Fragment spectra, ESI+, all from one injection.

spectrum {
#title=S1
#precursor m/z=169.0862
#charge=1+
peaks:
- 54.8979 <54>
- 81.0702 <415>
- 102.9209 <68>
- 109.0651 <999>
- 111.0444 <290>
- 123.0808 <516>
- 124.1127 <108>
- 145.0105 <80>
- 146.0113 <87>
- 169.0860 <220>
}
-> Ion C9H13O3+, likely [M+H]+ of C9H12O3; structure open. Confidence 0.93. It comes off at 34 s.
Peak formulas, by exact mass: m/z 81.0702 C6H9+ (C3H4O3 lost); m/z 109.0651 C7H9O+ (C2H4O2 lost); m/z 111.0444 C6H7O2+ (C3H6O lost); m/z 169.0860 C9H13O3+ precursor
Chance of each structure for C9H12O3 [M+H]+: 3-methyl-2-(3-oxobutyl)-2H-furan-5-one, CC(=O)CCC1OC(=O)C=C1C 0.40; 3,5-dimethyl-5-(2-oxopropyl)furan-2-one, CC(=O)CC1(C)C=C(C)C(=O)O1 0.10; CC(=O)CCC1=C(C)COC1=O (in silico) 0.05; other 0.45

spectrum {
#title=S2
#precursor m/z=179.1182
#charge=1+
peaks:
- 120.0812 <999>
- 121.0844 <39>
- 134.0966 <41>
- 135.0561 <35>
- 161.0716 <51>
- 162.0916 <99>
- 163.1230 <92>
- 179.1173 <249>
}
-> Composition C10H15N2O+; not identified further. Confidence 1.00. It comes off at 43 s.
Peak formulas, by exact mass: m/z 120.0812 C8H10N+ (C2H5NO lost); m/z 134.0966 C9H12N+ (CH3NO lost); m/z 162.0916 C10H12NO+ (NH3 lost); m/z 179.1173 C10H15N2O+ precursor

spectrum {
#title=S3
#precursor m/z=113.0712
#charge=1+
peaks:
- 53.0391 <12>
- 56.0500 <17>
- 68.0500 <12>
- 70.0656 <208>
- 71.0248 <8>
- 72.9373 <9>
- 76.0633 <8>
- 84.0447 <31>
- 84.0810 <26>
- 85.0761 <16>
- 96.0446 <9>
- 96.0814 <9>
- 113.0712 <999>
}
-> Composition C5H9N2O+; not identified further. Confidence 1.00. It comes off at 44 s.
Peak formulas, by exact mass: m/z 53.0391 C4H5+ (CH4N2O lost); m/z 56.0500 C3H6N+ (C2H3NO lost); m/z 68.0500 C4H6N+ (CH3NO lost); m/z 70.0656 C4H8N+ (HNCO lost); m/z 84.0447 C4H6NO+ (CH3N lost); m/z 85.0761 C4H9N2+ (CO lost); m/z 96.0446 C5H6NO+ (NH3 lost); m/z 113.0712 C5H9N2O+ precursor

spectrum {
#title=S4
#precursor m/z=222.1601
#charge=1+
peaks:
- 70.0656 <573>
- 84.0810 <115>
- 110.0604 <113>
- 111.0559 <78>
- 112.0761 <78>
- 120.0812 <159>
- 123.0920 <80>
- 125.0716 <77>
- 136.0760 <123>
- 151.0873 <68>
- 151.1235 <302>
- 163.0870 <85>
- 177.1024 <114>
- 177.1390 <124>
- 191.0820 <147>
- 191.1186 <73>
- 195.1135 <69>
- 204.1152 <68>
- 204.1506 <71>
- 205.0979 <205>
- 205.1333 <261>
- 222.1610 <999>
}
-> Composition C12H20N3O+; not identified further. Confidence 0.96. It comes off at 42 s.
Peak formulas, by exact mass: m/z 70.0656 C4H8N+ (C8H12N2O lost); m/z 84.0810 C5H10N+ (C7H10N2O lost); m/z 110.0604 C6H8NO+ (C6H12N2 lost); m/z 111.0559 C5H7N2O+ (C7H13N lost); m/z 112.0761 C6H10NO+ (C6H10N2 lost); m/z 120.0812 C8H10N+ (C4H10N2O lost); m/z 125.0716 C6H9N2O+ (C6H11N lost); m/z 136.0760 C8H10NO+ (C4H10N2 lost); m/z 151.0873 C8H11N2O+ (C4H9N lost); m/z 151.1235 C9H15N2+ (C3H5NO lost); m/z 163.0870 C9H11N2O+ (C3H9N lost); m/z 177.1024 C10H13N2O+ (C2H7N lost); m/z 177.1390 C11H17N2+ (CH3NO lost); m/z 191.1186 C11H15N2O+ (CH5N lost); m/z 204.1506 C12H18N3+ (H2O lost); m/z 205.1333 C12H17N2O+ (NH3 lost); m/z 222.1610 C12H20N3O+ precursor

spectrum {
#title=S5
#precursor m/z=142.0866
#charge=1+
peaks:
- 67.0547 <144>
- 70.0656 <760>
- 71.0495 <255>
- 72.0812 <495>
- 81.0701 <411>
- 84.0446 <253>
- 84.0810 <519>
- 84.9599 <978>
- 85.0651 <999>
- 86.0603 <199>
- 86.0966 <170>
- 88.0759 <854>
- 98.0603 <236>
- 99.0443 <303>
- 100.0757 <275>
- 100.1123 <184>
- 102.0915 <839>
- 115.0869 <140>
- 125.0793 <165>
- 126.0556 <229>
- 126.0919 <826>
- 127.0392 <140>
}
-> Composition C7H12NO2+; not identified further. Confidence 0.91. It comes off at 36 s.
Peak formulas, by exact mass: m/z 67.0547 C5H7+ (C2H5NO2 lost); m/z 70.0656 C4H8N+ (C3H4O2 lost); m/z 71.0495 C4H7O+ (C3H5NO lost); m/z 72.0812 C4H10N+ (C3H2O2 lost); m/z 81.0701 C6H9+ (CH3NO2 lost); m/z 84.0446 C4H6NO+ (C3H6O lost); m/z 84.0810 C5H10N+ (C2H2O2 lost); m/z 85.0651 C5H9O+ (C2H3NO lost); m/z 86.0603 C4H8NO+ (C3H4O lost); m/z 86.0966 C5H12N+ (C2O2 lost); m/z 88.0759 C4H10NO+ (C3H2O lost); m/z 98.0603 C5H8NO+ (C2H4O lost); m/z 99.0443 C5H7O2+ (C2H5N lost); m/z 100.0757 C5H10NO+ (C2H2O lost); m/z 126.0556 C6H8NO2+ (CH4 lost)

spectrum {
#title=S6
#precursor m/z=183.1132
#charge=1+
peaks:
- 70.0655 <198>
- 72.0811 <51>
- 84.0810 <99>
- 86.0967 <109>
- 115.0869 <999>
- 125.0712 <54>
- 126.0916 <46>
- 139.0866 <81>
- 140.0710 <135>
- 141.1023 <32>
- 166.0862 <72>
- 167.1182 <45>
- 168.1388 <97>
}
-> Composition C9H15N2O2+; not identified further. Confidence 0.91. It comes off at 39 s.
Peak formulas, by exact mass: m/z 70.0655 C4H8N+ (C5H7NO2 lost); m/z 72.0811 C4H10N+ (C5H5NO2 lost); m/z 84.0810 C5H10N+ (C4H5NO2 lost); m/z 86.0967 C5H12N+ (C4H3NO2 lost); m/z 115.0869 C5H11N2O+ (C4H4O lost); m/z 125.0712 C6H9N2O+ (C3H6O lost); m/z 126.0916 C7H12NO+ (C2H3NO lost); m/z 139.0866 C7H11N2O+ (C2H4O lost); m/z 140.0710 C7H10NO2+ (C2H5N lost); m/z 166.0862 C9H12NO2+ (NH3 lost)

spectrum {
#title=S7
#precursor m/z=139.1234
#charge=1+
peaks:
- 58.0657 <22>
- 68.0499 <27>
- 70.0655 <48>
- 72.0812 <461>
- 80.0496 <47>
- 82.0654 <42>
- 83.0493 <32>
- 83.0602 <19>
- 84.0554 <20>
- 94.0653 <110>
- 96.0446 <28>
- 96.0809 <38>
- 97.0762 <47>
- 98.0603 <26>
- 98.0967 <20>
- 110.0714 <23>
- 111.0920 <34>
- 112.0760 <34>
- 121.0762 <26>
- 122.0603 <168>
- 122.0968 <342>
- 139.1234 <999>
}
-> Composition C8H15N2+; not identified further. Confidence 1.00. It comes off at 40 s.
Peak formulas, by exact mass: m/z 58.0657 C3H8N+ (C5H7N lost); m/z 68.0499 C4H6N+ (C4H9N lost); m/z 70.0655 C4H8N+ (C4H7N lost); m/z 72.0812 C4H10N+ (C4H5N lost); m/z 80.0496 C5H6N+ (C3H9N lost); m/z 82.0654 C5H8N+ (C3H7N lost); m/z 83.0602 C4H7N2+ (C4H8 lost); m/z 94.0653 C6H8N+ (C2H7N lost); m/z 96.0809 C6H10N+ (C2H5N lost); m/z 97.0762 C5H9N2+ (C3H6 lost); m/z 98.0967 C6H12N+ (C2H3N lost); m/z 111.0920 C6H11N2+ (C2H4 lost); m/z 122.0968 C8H12N+ (NH3 lost); m/z 139.1234 C8H15N2+ precursor
Chance of each structure for C8H14N2 [M+H]+: 4-pyrrol-1-ylbutan-1-amine, NCCCCn1cccc1 0.25; other 0.75

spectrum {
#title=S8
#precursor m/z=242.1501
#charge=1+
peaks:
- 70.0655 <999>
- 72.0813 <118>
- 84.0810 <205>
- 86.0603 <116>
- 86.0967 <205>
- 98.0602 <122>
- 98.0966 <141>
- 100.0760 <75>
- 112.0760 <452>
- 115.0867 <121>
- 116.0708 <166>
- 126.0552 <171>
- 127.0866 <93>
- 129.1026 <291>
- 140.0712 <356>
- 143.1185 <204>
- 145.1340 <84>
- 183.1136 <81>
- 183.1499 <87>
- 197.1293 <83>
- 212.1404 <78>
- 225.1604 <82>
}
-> Tentative composition C11H20N3O3+. Confidence 0.75. It comes off at 42 s.
Peak formulas, by exact mass: m/z 70.0655 C4H8N+ (C7H12N2O3 lost); m/z 72.0813 C4H10N+ (C7H10N2O3 lost); m/z 84.0810 C5H10N+ (C6H10N2O3 lost); m/z 86.0603 C4H8NO+ (C7H12N2O2 lost); m/z 86.0967 C5H12N+ (C6H8N2O3 lost); m/z 98.0602 C5H8NO+ (C6H12N2O2 lost); m/z 98.0966 C6H12N+ (C5H8N2O3 lost); m/z 100.0760 C5H10NO+ (C6H10N2O2 lost); m/z 112.0760 C6H10NO+ (C5H10N2O2 lost); m/z 115.0867 C5H11N2O+ (C6H9NO2 lost); m/z 116.0708 C5H10NO2+ (C6H10N2O lost); m/z 126.0552 C6H8NO2+ (C5H12N2O lost); m/z 127.0866 C6H11N2O+ (C5H9NO2 lost); m/z 129.1026 C6H13N2O+ (C5H7NO2 lost); m/z 140.0712 C7H10NO2+ (C4H10N2O lost); m/z 143.1185 C7H15N2O+ (C4H5NO2 lost); m/z 145.1340 C7H17N2O+ (C4H3NO2 lost); m/z 183.1136 C9H15N2O2+ (C2H5NO lost); m/z 183.1499 C10H19N2O+ (CHNO2 lost); m/z 197.1293 C10H17N2O2+ (CH3NO lost); m/z 212.1404 C10H18N3O2+ (CH2O lost)

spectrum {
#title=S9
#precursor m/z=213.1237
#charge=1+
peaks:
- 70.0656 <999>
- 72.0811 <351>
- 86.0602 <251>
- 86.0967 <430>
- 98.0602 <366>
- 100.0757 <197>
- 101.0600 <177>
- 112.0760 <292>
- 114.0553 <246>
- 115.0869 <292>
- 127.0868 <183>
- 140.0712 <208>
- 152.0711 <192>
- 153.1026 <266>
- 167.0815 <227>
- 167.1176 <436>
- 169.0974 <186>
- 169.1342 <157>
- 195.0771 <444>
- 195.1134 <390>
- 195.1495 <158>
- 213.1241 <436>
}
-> Ion C10H17N2O3+, likely [M+H]+ of C10H16N2O3; structure open. Confidence 0.96. It comes off at 43 s.
Peak formulas, by exact mass: m/z 70.0656 C4H8N+ (C6H9NO3 lost); m/z 72.0811 C4H10N+ (C6H7NO3 lost); m/z 86.0602 C4H8NO+ (C6H9NO2 lost); m/z 86.0967 C5H12N+ (C5H5NO3 lost); m/z 98.0602 C5H8NO+ (C5H9NO2 lost); m/z 100.0757 C5H10NO+ (C5H7NO2 lost); m/z 101.0600 C5H9O2+ (C5H8N2O lost); m/z 112.0760 C6H10NO+ (C4H7NO2 lost); m/z 114.0553 C5H8NO2+ (C5H9NO lost); m/z 115.0869 C5H11N2O+ (C5H6O2 lost); m/z 127.0868 C6H11N2O+ (C4H6O2 lost); m/z 140.0712 C7H10NO2+ (C3H7NO lost); m/z 152.0711 C8H10NO2+ (C2H7NO lost); m/z 153.1026 C8H13N2O+ (C2H4O2 lost); m/z 167.0815 C8H11N2O2+ (C2H6O lost); m/z 167.1176 C9H15N2O+ (CH2O2 lost); m/z 169.0974 C8H13N2O2+ (C2H4O lost); m/z 169.1342 C9H17N2O+ (CO2 lost); m/z 195.1134 C10H15N2O2+ (H2O lost); m/z 213.1241 C10H17N2O3+ precursor

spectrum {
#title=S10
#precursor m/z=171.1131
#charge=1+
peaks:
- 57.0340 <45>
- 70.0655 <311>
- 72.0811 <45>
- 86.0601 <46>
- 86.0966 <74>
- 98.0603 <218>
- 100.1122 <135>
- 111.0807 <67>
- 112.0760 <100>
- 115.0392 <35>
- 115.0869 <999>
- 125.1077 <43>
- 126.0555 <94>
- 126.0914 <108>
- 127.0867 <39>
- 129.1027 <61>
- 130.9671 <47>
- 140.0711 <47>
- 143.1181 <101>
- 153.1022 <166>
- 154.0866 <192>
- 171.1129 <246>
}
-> Composition C8H15N2O2+; not identified further. Confidence 1.00. It comes off at 35 s.
Peak formulas, by exact mass: m/z 57.0340 C3H5O+ (C5H10N2O lost); m/z 70.0655 C4H8N+ (C4H7NO2 lost); m/z 72.0811 C4H10N+ (C4H5NO2 lost); m/z 86.0601 C4H8NO+ (C4H7NO lost); m/z 86.0966 C5H12N+ (C3H3NO2 lost); m/z 98.0603 C5H8NO+ (C3H7NO lost); m/z 100.1122 C6H14N+ (C2HNO2 lost); m/z 111.0807 C7H11O+ (CH4N2O lost); m/z 112.0760 C6H10NO+ (C2H5NO lost); m/z 115.0869 C5H11N2O+ (C3H4O lost); m/z 125.1077 C7H13N2+ (CH2O2 lost); m/z 126.0555 C6H8NO2+ (C2H7N lost); m/z 126.0914 C7H12NO+ (CH3NO lost); m/z 129.1027 C6H13N2O+ (C2H2O lost); m/z 140.0711 C7H10NO2+ (CH5N lost); m/z 143.1181 C7H15N2O+ (CO lost); m/z 153.1022 C8H13N2O+ (H2O lost); m/z 154.0866 C8H12NO2+ (NH3 lost); m/z 171.1129 C8H15N2O2+ precursor

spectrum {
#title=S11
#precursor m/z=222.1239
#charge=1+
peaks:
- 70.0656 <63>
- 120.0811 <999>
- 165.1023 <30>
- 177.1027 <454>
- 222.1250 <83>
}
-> Composition C11H16N3O2+; not identified further. Likely class: Carboxylic acids and derivatives. Confidence 0.99. It comes off at 36 s.
Peak formulas, by exact mass: m/z 70.0656 C4H8N+ (C7H8N2O2 lost); m/z 120.0811 C8H10N+ (C3H6N2O2 lost); m/z 177.1027 C10H13N2O+ (CH3NO lost); m/z 222.1250 C11H16N3O2+ precursor

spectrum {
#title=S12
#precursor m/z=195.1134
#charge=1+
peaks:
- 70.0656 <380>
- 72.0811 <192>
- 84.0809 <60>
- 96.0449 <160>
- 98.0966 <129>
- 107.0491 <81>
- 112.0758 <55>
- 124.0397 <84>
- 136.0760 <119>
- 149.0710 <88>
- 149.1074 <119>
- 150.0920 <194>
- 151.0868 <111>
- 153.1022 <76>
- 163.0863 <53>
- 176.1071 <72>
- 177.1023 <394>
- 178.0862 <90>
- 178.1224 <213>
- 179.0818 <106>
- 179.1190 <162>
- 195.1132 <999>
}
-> Composition C10H15N2O2+; not identified further. Confidence 0.91. It comes off at 40 s.
Peak formulas, by exact mass: m/z 70.0656 C4H8N+ (C6H7NO2 lost); m/z 72.0811 C4H10N+ (C6H5NO2 lost); m/z 84.0809 C5H10N+ (C5H5NO2 lost); m/z 96.0449 C5H6NO+ (C5H9NO lost); m/z 98.0966 C6H12N+ (C4H3NO2 lost); m/z 107.0491 C7H7O+ (C3H8N2O lost); m/z 112.0758 C6H10NO+ (C4H5NO lost); m/z 124.0397 C6H6NO2+ (C4H9N lost); m/z 136.0760 C8H10NO+ (C2H5NO lost); m/z 149.0710 C8H9N2O+ (C2H6O lost); m/z 149.1074 C9H13N2+ (CH2O2 lost); m/z 150.0920 C9H12NO+ (CH3NO lost); m/z 151.0868 C8H11N2O+ (C2H4O lost); m/z 153.1022 C8H13N2O+ (C2H2O lost); m/z 163.0863 C9H11N2O+ (CH4O lost); m/z 177.1023 C10H13N2O+ (H2O lost); m/z 178.0862 C10H12NO2+ (NH3 lost); m/z 179.0818 C9H11N2O2+ (CH4 lost); m/z 195.1132 C10H15N2O2+ precursor
Chance of each structure for C10H14N2O2 [M+H]+: O=C1C2CCCN2C(=O)C2CCCN12 0.14; Laccarin, CC(O)=C1C(O)=NC2C1=NCCC2C 0.06; other 0.80

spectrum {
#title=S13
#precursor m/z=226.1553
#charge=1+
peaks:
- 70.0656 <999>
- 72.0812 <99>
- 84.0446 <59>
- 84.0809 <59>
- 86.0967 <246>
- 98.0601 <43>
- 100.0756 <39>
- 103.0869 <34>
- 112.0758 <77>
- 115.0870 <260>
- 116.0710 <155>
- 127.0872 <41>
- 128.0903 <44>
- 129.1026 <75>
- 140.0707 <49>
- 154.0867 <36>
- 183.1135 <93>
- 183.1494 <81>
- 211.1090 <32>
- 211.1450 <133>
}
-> Tentative composition C11H20N3O2+. Confidence 0.61. It comes off at 40 s.
Peak formulas, by exact mass: m/z 70.0656 C4H8N+ (C7H12N2O2 lost); m/z 72.0812 C4H10N+ (C7H10N2O2 lost); m/z 84.0446 C4H6NO+ (C7H14N2O lost); m/z 84.0809 C5H10N+ (C6H10N2O2 lost); m/z 86.0967 C5H12N+ (C6H8N2O2 lost); m/z 98.0601 C5H8NO+ (C6H12N2O lost); m/z 112.0758 C6H10NO+ (C5H10N2O lost); m/z 115.0870 C5H11N2O+ (C6H9NO lost); m/z 116.0710 C5H10NO2+ (C6H10N2 lost); m/z 127.0872 C6H11N2O+ (C5H9NO lost); m/z 129.1026 C6H13N2O+ (C5H7NO lost); m/z 140.0707 C7H10NO2+ (C4H10N2 lost); m/z 183.1135 C9H15N2O2+ (C2H5N lost); m/z 183.1494 C10H19N2O+ (HNCO lost)

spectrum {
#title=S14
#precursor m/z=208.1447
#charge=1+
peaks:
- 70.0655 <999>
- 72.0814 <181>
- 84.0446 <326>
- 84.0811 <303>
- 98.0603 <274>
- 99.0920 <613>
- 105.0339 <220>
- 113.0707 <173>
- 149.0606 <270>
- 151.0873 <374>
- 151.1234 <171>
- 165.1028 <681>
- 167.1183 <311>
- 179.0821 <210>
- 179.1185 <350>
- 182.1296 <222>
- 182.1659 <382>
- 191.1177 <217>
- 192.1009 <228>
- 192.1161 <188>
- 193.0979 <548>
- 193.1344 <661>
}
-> Tentative composition C11H18N3O+. Confidence 0.66. It comes off at 39 s.
Peak formulas, by exact mass: m/z 70.0655 C4H8N+ (C7H10N2O lost); m/z 72.0814 C4H10N+ (C7H8N2O lost); m/z 84.0446 C4H6NO+ (C7H12N2 lost); m/z 84.0811 C5H10N+ (C6H8N2O lost); m/z 98.0603 C5H8NO+ (C6H10N2 lost); m/z 99.0920 C5H11N2+ (C6H7NO lost); m/z 105.0339 C7H5O+ (C4H13N3 lost); m/z 113.0707 C5H9N2O+ (C6H9N lost); m/z 151.0873 C8H11N2O+ (C3H7N lost); m/z 151.1234 C9H15N2+ (C2H3NO lost); m/z 165.1028 C9H13N2O+ (C2H5N lost); m/z 167.1183 C9H15N2O+ (C2H3N lost); m/z 179.1185 C10H15N2O+ (CH3N lost); m/z 182.1296 C9H16N3O+ (C2H2 lost); m/z 191.1177 C11H15N2O+ (NH3 lost)

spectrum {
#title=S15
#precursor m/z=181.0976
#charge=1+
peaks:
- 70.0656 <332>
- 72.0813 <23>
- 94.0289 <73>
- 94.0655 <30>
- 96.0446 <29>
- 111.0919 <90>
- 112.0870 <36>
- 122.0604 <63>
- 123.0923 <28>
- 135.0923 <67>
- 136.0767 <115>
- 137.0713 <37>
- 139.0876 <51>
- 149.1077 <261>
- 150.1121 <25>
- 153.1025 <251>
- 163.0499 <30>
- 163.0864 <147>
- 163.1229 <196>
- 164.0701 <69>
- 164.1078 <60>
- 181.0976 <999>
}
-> Composition C9H13N2O2+; not identified further. Confidence 0.99. It comes off at 36 s.
Peak formulas, by exact mass: m/z 70.0656 C4H8N+ (C5H5NO2 lost); m/z 72.0813 C4H10N+ (C5H3NO2 lost); m/z 94.0289 C5H4NO+ (C4H9NO lost); m/z 94.0655 C6H8N+ (C3H5NO2 lost); m/z 96.0446 C5H6NO+ (C4H7NO lost); m/z 111.0919 C6H11N2+ (C3H2O2 lost); m/z 122.0604 C7H8NO+ (C2H5NO lost); m/z 135.0923 C8H11N2+ (CH2O2 lost); m/z 136.0767 C8H10NO+ (CH3NO lost); m/z 137.0713 C7H9N2O+ (C2H4O lost); m/z 139.0876 C7H11N2O+ (C2H2O lost); m/z 153.1025 C8H13N2O+ (CO lost); m/z 163.0864 C9H11N2O+ (H2O lost); m/z 164.0701 C9H10NO2+ (NH3 lost); m/z 181.0976 C9H13N2O2+ precursor

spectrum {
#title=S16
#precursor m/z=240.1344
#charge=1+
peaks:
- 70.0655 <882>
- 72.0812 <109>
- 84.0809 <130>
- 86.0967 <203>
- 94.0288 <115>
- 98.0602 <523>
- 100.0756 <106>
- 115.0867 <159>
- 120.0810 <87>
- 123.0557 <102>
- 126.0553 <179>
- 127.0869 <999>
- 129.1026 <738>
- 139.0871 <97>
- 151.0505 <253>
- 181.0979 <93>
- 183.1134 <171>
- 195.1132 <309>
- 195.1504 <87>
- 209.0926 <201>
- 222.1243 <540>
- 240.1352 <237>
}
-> Ion C11H18N3O3+, likely [M+H]+ of C11H17N3O3; structure open. Likely class: Carboxylic acids and derivatives. Confidence 0.89. It comes off at 36 s.
Peak formulas, by exact mass: m/z 70.0655 C4H8N+ (C7H10N2O3 lost); m/z 72.0812 C4H10N+ (C7H8N2O3 lost); m/z 84.0809 C5H10N+ (C6H8N2O3 lost); m/z 86.0967 C5H12N+ (C6H6N2O3 lost); m/z 94.0288 C5H4NO+ (C6H14N2O2 lost); m/z 98.0602 C5H8NO+ (C6H10N2O2 lost); m/z 100.0756 C5H10NO+ (C6H8N2O2 lost); m/z 115.0867 C5H11N2O+ (C6H7NO2 lost); m/z 120.0810 C8H10N+ (C3H8N2O3 lost); m/z 123.0557 C6H7N2O+ (C5H11NO2 lost); m/z 126.0553 C6H8NO2+ (C5H10N2O lost); m/z 127.0869 C6H11N2O+ (C5H7NO2 lost); m/z 129.1026 C6H13N2O+ (C5H5NO2 lost); m/z 139.0871 C7H11N2O+ (C4H7NO2 lost); m/z 151.0505 C7H7N2O2+ (C4H11NO lost); m/z 181.0979 C9H13N2O2+ (C2H5NO lost); m/z 183.1134 C9H15N2O2+ (C2H3NO lost); m/z 195.1132 C10H15N2O2+ (CH3NO lost); m/z 209.0926 C10H13N2O3+ (CH5N lost); m/z 222.1243 C11H16N3O2+ (H2O lost); m/z 240.1352 C11H18N3O3+ precursor

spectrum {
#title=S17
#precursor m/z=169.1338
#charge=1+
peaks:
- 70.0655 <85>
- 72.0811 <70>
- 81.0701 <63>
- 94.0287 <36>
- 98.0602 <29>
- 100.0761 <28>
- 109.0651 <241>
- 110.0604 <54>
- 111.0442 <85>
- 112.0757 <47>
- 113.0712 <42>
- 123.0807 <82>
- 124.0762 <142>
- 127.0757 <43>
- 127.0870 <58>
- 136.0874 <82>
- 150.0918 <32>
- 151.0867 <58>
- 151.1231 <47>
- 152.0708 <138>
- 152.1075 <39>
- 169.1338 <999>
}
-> Composition C9H17N2O+; not identified further. Possibly formed in the source. Confidence 0.99. It comes off at 44 s.
Peak formulas, by exact mass: m/z 70.0655 C4H8N+ (C5H9NO lost); m/z 72.0811 C4H10N+ (C5H7NO lost); m/z 81.0701 C6H9+ (C3H8N2O lost); m/z 98.0602 C5H8NO+ (C4H9N lost); m/z 100.0761 C5H10NO+ (C4H7N lost); m/z 109.0651 C7H9O+ (C2H8N2 lost); m/z 110.0604 C6H8NO+ (C3H9N lost); m/z 112.0757 C6H10NO+ (C3H7N lost); m/z 113.0712 C5H9N2O+ (C4H8 lost); m/z 124.0762 C7H10NO+ (C2H7N lost); m/z 127.0870 C6H11N2O+ (C3H6 lost); m/z 151.1231 C9H15N2+ (H2O lost); m/z 152.1075 C9H14NO+ (NH3 lost); m/z 169.1338 C9H17N2O+ precursor

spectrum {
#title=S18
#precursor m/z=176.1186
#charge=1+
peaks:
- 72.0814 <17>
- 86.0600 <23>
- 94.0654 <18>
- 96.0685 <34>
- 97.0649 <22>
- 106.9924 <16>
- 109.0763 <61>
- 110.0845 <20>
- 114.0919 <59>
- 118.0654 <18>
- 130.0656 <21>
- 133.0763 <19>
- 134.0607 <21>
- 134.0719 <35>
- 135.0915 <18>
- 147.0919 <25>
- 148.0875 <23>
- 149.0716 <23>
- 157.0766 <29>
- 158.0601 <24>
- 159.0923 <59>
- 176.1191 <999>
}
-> Ion C10H14N3+, likely [M+H]+ of C10H13N3; structure open. Confidence 0.96. It comes off at 44 s.
Peak formulas, by exact mass: m/z 72.0814 C4H10N+ (C6H4N2 lost); m/z 94.0654 C6H8N+ (C4H6N2 lost); m/z 109.0763 C6H9N2+ (C4H5N lost); m/z 118.0654 C8H8N+ (C2H6N2 lost); m/z 130.0656 C9H8N+ (CH6N2 lost); m/z 133.0763 C8H9N2+ (C2H5N lost); m/z 134.0719 C7H8N3+ (C3H6 lost); m/z 135.0915 C8H11N2+ (C2H3N lost); m/z 147.0919 C9H11N2+ (CH3N lost); m/z 148.0875 C8H10N3+ (C2H4 lost); m/z 159.0923 C10H11N2+ (NH3 lost); m/z 176.1191 C10H14N3+ precursor
Chance of each structure for C10H13N3 [M+H]+: Simpinicline, C(=CC1CCNC1)c1cncnc1 0.21; 5-(3,4-dihydro-2H-pyrrol-5-yl)-4-methylpyridin-2-amine, Cc1cc(N)ncc1C1=NCCC1 0.04; other 0.75

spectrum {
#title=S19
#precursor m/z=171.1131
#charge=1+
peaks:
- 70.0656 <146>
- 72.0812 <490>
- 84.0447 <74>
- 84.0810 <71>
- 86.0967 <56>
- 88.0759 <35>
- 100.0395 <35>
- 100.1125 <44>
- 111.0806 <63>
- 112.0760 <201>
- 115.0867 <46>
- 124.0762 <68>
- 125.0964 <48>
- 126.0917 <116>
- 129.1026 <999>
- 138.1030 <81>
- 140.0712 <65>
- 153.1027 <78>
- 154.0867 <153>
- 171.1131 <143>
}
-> Composition C8H15N2O2+; not identified further. Confidence 1.00. It comes off at 40 s.
Peak formulas, by exact mass: m/z 70.0656 C4H8N+ (C4H7NO2 lost); m/z 72.0812 C4H10N+ (C4H5NO2 lost); m/z 84.0447 C4H6NO+ (C4H9NO lost); m/z 84.0810 C5H10N+ (C3H5NO2 lost); m/z 86.0967 C5H12N+ (C3H3NO2 lost); m/z 100.1125 C6H14N+ (C2HNO2 lost); m/z 111.0806 C7H11O+ (CH4N2O lost); m/z 112.0760 C6H10NO+ (C2H5NO lost); m/z 115.0867 C5H11N2O+ (C3H4O lost); m/z 124.0762 C7H10NO+ (CH5NO lost); m/z 126.0917 C7H12NO+ (CH3NO lost); m/z 129.1026 C6H13N2O+ (C2H2O lost); m/z 140.0712 C7H10NO2+ (CH5N lost); m/z 153.1027 C8H13N2O+ (H2O lost); m/z 154.0867 C8H12NO2+ (NH3 lost); m/z 171.1131 C8H15N2O2+ precursor

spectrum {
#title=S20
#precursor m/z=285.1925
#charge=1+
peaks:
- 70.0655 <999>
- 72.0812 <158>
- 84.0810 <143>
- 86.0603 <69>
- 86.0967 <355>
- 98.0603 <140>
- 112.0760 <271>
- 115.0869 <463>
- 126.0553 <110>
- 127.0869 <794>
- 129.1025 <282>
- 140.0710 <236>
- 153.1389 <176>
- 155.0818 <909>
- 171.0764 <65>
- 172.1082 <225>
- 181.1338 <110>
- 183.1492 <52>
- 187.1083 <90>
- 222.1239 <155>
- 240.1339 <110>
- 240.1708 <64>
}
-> Ion C13H25N4O3+, likely [M+H]+ of C13H24N4O3; structure open. Confidence 0.90. It comes off at 38 s.
Peak formulas, by exact mass: m/z 70.0655 C4H8N+; m/z 72.0812 C4H10N+; m/z 84.0810 C5H10N+; m/z 86.0603 C4H8NO+ (C9H17N3O2 lost); m/z 86.0967 C5H12N+ (C8H13N3O3 lost); m/z 98.0603 C5H8NO+ (C8H17N3O2 lost); m/z 112.0760 C6H10NO+ (C7H15N3O2 lost); m/z 115.0869 C5H11N2O+ (C8H14N2O2 lost); m/z 126.0553 C6H8NO2+ (C7H17N3O lost); m/z 127.0869 C6H11N2O+ (C7H14N2O2 lost); m/z 129.1025 C6H13N2O+ (C7H12N2O2 lost); m/z 140.0710 C7H10NO2+ (C6H15N3O lost); m/z 153.1389 C9H17N2+ (C4H8N2O3 lost); m/z 155.0818 C7H11N2O2+ (C6H14N2O lost); m/z 171.0764 C7H11N2O3+ (C6H14N2 lost); m/z 172.1082 C7H14N3O2+ (C6H11NO lost); m/z 181.1338 C10H17N2O+ (C3H8N2O2 lost); m/z 183.1492 C10H19N2O+ (C3H6N2O2 lost); m/z 187.1083 C8H15N2O3+ (C5H10N2 lost); m/z 222.1239 C11H16N3O2+ (C2H9NO lost); m/z 240.1708 C12H22N3O2+ (CH3NO lost)

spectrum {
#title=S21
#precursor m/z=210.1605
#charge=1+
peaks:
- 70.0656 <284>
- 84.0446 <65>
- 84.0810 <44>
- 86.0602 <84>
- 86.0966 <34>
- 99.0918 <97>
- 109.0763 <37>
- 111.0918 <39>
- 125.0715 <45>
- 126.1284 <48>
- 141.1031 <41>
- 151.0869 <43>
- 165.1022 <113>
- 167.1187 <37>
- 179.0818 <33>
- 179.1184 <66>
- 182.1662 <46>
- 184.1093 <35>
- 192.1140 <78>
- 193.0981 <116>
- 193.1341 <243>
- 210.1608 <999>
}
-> Composition C11H20N3O+; not identified further. Confidence 0.91. It comes off at 37 s.
Peak formulas, by exact mass: m/z 70.0656 C4H8N+ (C7H12N2O lost); m/z 84.0446 C4H6NO+ (C7H14N2 lost); m/z 84.0810 C5H10N+ (C6H10N2O lost); m/z 86.0602 C4H8NO+ (C7H12N2 lost); m/z 86.0966 C5H12N+ (C6H8N2O lost); m/z 99.0918 C5H11N2+ (C6H9NO lost); m/z 109.0763 C6H9N2+ (C5H11NO lost); m/z 111.0918 C6H11N2+ (C5H9NO lost); m/z 125.0715 C6H9N2O+ (C5H11N lost); m/z 126.1284 C8H16N+ (C3H4N2O lost); m/z 141.1031 C7H13N2O+ (C4H7N lost); m/z 151.0869 C8H11N2O+ (C3H9N lost); m/z 165.1022 C9H13N2O+ (C2H7N lost); m/z 167.1187 C9H15N2O+ (C2H5N lost); m/z 179.1184 C10H15N2O+ (CH5N lost); m/z 182.1662 C10H20N3+ (CO lost); m/z 193.1341 C11H17N2O+ (NH3 lost); m/z 210.1608 C11H20N3O+ precursor

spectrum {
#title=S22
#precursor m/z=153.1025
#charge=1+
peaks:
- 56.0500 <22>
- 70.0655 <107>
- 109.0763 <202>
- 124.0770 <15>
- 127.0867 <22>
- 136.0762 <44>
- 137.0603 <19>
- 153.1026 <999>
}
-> Composition C8H13N2O+; not identified further. Confidence 0.99. It comes off at 37 s.
Peak formulas, by exact mass: m/z 56.0500 C3H6N+ (C5H7NO lost); m/z 70.0655 C4H8N+ (C4H5NO lost); m/z 109.0763 C6H9N2+ (C2H4O lost); m/z 127.0867 C6H11N2O+ (C2H2 lost); m/z 136.0762 C8H10NO+ (NH3 lost); m/z 153.1026 C8H13N2O+ precursor

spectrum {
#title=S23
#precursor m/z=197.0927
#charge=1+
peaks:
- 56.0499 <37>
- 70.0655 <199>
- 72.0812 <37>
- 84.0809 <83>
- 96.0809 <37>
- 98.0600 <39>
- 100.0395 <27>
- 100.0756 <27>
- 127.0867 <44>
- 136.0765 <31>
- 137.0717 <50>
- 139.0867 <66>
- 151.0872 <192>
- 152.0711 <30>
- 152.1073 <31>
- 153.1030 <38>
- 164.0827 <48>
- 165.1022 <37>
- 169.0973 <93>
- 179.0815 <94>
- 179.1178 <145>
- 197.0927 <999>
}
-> Composition C9H13N2O3+; not identified further. Confidence 0.99. It comes off at 36 s.
Peak formulas, by exact mass: m/z 56.0499 C3H6N+ (C6H7NO3 lost); m/z 70.0655 C4H8N+ (C5H5NO3 lost); m/z 72.0812 C4H10N+ (C5H3NO3 lost); m/z 84.0809 C5H10N+ (C4H3NO3 lost); m/z 96.0809 C6H10N+ (C3H3NO3 lost); m/z 98.0600 C5H8NO+ (C4H5NO2 lost); m/z 100.0395 C4H6NO2+ (C5H7NO lost); m/z 100.0756 C5H10NO+ (C4H3NO2 lost); m/z 127.0867 C6H11N2O+ (C3H2O2 lost); m/z 136.0765 C8H10NO+ (CH3NO2 lost); m/z 137.0717 C7H9N2O+ (C2H4O2 lost); m/z 139.0867 C7H11N2O+ (C2H2O2 lost); m/z 151.0872 C8H11N2O+ (CH2O2 lost); m/z 152.0711 C8H10NO2+ (CH3NO lost); m/z 153.1030 C8H13N2O+ (CO2 lost); m/z 169.0973 C8H13N2O2+ (CO lost); m/z 179.0815 C9H11N2O2+ (H2O lost); m/z 197.0927 C9H13N2O3+ precursor

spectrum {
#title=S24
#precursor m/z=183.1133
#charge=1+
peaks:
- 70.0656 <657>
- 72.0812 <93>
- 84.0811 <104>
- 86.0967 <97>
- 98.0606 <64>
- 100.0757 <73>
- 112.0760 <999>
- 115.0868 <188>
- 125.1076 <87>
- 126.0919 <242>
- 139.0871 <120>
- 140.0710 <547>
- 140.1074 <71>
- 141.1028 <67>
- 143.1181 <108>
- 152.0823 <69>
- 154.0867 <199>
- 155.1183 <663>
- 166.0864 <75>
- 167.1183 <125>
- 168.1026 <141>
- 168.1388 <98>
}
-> Tentative composition C9H15N2O2+. Confidence 0.76. It comes off at 44 s.
Peak formulas, by exact mass: m/z 70.0656 C4H8N+ (C5H7NO2 lost); m/z 72.0812 C4H10N+ (C5H5NO2 lost); m/z 84.0811 C5H10N+ (C4H5NO2 lost); m/z 86.0967 C5H12N+ (C4H3NO2 lost); m/z 98.0606 C5H8NO+ (C4H7NO lost); m/z 100.0757 C5H10NO+ (C4H5NO lost); m/z 112.0760 C6H10NO+ (C3H5NO lost); m/z 115.0868 C5H11N2O+ (C4H4O lost); m/z 125.1076 C7H13N2+ (C2H2O2 lost); m/z 126.0919 C7H12NO+ (C2H3NO lost); m/z 139.0871 C7H11N2O+ (C2H4O lost); m/z 140.0710 C7H10NO2+ (C2H5N lost); m/z 140.1074 C8H14NO+ (HNCO lost); m/z 141.1028 C7H13N2O+ (C2H2O lost); m/z 154.0867 C8H12NO2+ (CH3N lost); m/z 155.1183 C8H15N2O+ (CO lost); m/z 166.0864 C9H12NO2+ (NH3 lost)

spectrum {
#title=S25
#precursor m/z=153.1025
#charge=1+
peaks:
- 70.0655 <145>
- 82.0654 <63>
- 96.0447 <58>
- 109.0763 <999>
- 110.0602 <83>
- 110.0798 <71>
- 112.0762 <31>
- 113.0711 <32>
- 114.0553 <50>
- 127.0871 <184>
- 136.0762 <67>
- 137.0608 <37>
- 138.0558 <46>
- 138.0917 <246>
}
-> Composition C8H13N2O+; not identified further. Confidence 0.99. It comes off at 37 s.
Peak formulas, by exact mass: m/z 70.0655 C4H8N+ (C4H5NO lost); m/z 82.0654 C5H8N+ (C3H5NO lost); m/z 96.0447 C5H6NO+ (C3H7N lost); m/z 109.0763 C6H9N2+ (C2H4O lost); m/z 110.0602 C6H8NO+ (C2H5N lost); m/z 127.0871 C6H11N2O+ (C2H2 lost); m/z 136.0762 C8H10NO+ (NH3 lost)

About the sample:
Source: Homo sapiens
Mass spectrometer: Q Exactive
Preparation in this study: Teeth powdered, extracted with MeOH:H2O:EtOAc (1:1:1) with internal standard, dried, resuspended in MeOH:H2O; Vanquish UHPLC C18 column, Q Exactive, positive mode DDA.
Treatment: hydrogen peroxide bleaching
Method: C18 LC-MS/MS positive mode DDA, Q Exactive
Material: tooth crown (enamel and dentin)
Project: phase 3 300 human teeth samples
MassIVE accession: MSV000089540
